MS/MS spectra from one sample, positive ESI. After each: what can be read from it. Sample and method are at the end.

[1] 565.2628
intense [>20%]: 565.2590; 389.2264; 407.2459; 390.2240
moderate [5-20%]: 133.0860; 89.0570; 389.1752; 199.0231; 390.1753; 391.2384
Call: C27H42NaO11+; most likely C27H42O11 as [M+Na]+. No structure assigned. Likely class: Steroids and steroid derivatives. Estimated probability 0.94. RT = 4.1 min.
Annotated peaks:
- 133.0860 C6H13O3+
- 199.0231 C8H7O6+
- 389.1752 C16H30NaO9+
- 389.2264 C21H34NaO5+
- 565.2590 precursor
Chance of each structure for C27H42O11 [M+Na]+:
- Cortolone-3-glucuronide, CC12CC(OC3OC(C(=O)O)C(O)C(O)C3O)CCC1CCC1C2C(=O)CC2(C)C1CCC2(O)C(O)CO: 21%
- CC12CCC(O)CC1CCC1C2C(O)CC2(C)C1CCC2(O)C(=O)COC1OC(C(=O)O)C(O)C(O)C1O: 11%
- CC12CCC(OC3OC(C(=O)O)C(O)C(O)C3O)CC1CCC1C2C(O)CC2(C)C1CCC2(O)C(=O)CO: 8%
- CC12CC(=O)C(OC3OC(C(=O)O)C(O)C(O)C3O)CC1CCC1C2C(O)CC2(C)C1CCC2(O)CCO: 5%
- not listed: 55%

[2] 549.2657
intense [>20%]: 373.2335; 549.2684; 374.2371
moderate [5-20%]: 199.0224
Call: Level 3: related to the [M+Na]+ ion of Cholic acid glucuronide, CC(CCC(=O)O)C1CCC2C3C(O)CC4CC(OC5OC(C(=O)O)C(O)C(O)C5O)CCC4(C)C3CC(O)C12C, with -C3H6O (-58.0419 Da). (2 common, 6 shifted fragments) Formula C27H42O10, [M+Na]+. The formula is firmer than the structure. RT = 4.5 min.
Annotated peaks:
- 199.0224 C8H7O6+
- 373.2335 C21H34NaO4+
- 549.2684 precursor

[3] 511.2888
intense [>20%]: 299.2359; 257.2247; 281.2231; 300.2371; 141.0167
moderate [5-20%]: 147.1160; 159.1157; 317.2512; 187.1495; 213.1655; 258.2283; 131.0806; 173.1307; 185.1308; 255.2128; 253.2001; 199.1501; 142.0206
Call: C27H43O9+; most likely C27H42O9 as [M+H]+. No structure assigned. Likely class: Steroids and steroid derivatives. Estimated probability 0.91. RT = 4.3 min.
Annotated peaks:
- 141.0167 C6H5O4+
- 147.1160 C11H15+
- 159.1157 C12H15+
- 173.1307 C13H17+
- 185.1308 C14H17+
- 257.2247 C19H29+
- 281.2231 C21H29+
- 299.2359 C21H31O+
Chance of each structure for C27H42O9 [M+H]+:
- 17alpha-hydroxypregnanolone glucuronide, CC(=O)C1(O)CCC2C3CCC4CC(OC5OC(C(=O)O)C(O)C(O)C5O)CCC4(C)C3CCC21C: 41%
- CC12CCC(O)CC1CCC1C2CCC2(C)C(C(=O)COC3OC(C(=O)O)C(O)C(O)C3O)CCC12: 6%
- not listed: 53%

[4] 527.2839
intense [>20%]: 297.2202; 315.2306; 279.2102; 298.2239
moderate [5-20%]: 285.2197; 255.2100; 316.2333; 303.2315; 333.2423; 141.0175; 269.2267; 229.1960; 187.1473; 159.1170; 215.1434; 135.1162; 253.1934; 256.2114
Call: C27H43O10+; most likely C27H42O10 as [M+H]+. No structure assigned. Likely class: Steroids and steroid derivatives. Estimated probability 0.98. RT = 4.5 min.
Annotated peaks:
- 135.1162 C10H15+
- 141.0175 C6H5O4+
- 159.1170 C12H15+
- 187.1473 C14H19+
- 253.1934 C19H25+
- 255.2100 C19H27+
- 269.2267 C20H29+
- 279.2102 C21H27+
- 285.2197 C20H29O+
- 297.2202 C21H29O+
- 303.2315 C20H31O2+
- 315.2306 C21H31O2+
- 333.2423 C21H33O3+
Chance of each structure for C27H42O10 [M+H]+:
- CC12CCC(O)CC1CCC1C2CCC2(C)C1CCC2(O)C(=O)COC1OC(C(=O)O)C(O)C(O)C1O: 15%
- CC12CCC(OC3OC(C(=O)O)C(O)C(O)C3O)CC1CCC1C2CCC2(C)C1CCC2(O)C(=O)CO: 7%
- CC12CC(=O)C3C(CCC4CC(OC5OC(C(=O)O)C(O)C(O)C5O)CCC43C)C1CCC2C(O)CO: 7%
- not listed: 71%

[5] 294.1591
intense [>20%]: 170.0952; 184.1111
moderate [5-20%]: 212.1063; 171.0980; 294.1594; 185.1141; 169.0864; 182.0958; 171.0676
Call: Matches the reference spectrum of ondansetron. Formula C18H19N3O, ion [M+H]+, structure C1(=O)c2c(n(C)c3ccccc23)CCC1Cn1ccnc1C. Compound class: Organoheterocyclic compounds / Indoles and derivatives. RT = 3.4 min.
Annotated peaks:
- 170.0952 C12H12N+
- 182.0958 C13H12N+
- 184.1111 C13H14N+
- 212.1063 C14H14NO+ (piece *CC1CCc2c(c3ccccc3n2C)C1=O)
- 294.1594 precursor

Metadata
Species: Homo sapiens
Instrument: maXis
This injection: material: plasma
Dataset: S aureus infection biomarkers
MassIVE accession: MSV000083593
